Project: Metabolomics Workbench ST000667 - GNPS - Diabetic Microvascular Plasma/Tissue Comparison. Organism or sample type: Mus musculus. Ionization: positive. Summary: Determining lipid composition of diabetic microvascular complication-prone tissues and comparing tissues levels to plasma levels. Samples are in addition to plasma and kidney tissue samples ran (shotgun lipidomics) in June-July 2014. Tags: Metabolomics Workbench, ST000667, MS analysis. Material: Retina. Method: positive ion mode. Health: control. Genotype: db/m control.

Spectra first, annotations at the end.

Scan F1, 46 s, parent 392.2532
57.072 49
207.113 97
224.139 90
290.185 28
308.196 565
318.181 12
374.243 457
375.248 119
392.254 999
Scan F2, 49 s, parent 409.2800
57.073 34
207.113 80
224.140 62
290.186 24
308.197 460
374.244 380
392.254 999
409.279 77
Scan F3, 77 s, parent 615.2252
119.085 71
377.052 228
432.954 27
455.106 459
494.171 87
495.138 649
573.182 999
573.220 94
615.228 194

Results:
F1 (392.2532): Ion formula probably C21H34N3O4+.
Fragment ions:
  392.254 C21H34N3O4+ (precursor)
  374.243 C21H32N3O3+ (loss of H2O)
  308.196 C16H26N3O3+ (loss of C5H8O)
  290.185 C16H24N3O2+
  224.139 C11H18N3O2+
  207.113 C11H15N2O2+
F2 (409.2800): Ion formula probably C21H37N4O4+.
Fragment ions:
  409.279 C21H37N4O4+ (precursor)
  392.254 C21H34N3O4+ (loss of NH3)
  374.244 C21H32N3O3+ (loss of H2O + NH3)
  308.197 C16H26N3O3+
  224.140 C11H18N3O2+
  207.113 C11H15N2O2+
Ranked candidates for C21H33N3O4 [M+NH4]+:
  CC(C)(C)C(=O)Nc1cc(NC(=O)C(C)(C)C)c(O)c(NC(=O)C(C)(C)C)c1 (in silico) (0.17)
  none of these (0.83)
F3 (615.2252): Formula only (level 4): C34H27FN8O3, [M+H]+.
Fragment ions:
  615.228 C34H28FN8O3+ (precursor)
  573.182 C31H22FN8O3+ (loss of C3H6)
  495.138 C30H16FN6O+
  494.171 C30H20N7O+
  119.085 C9H11+
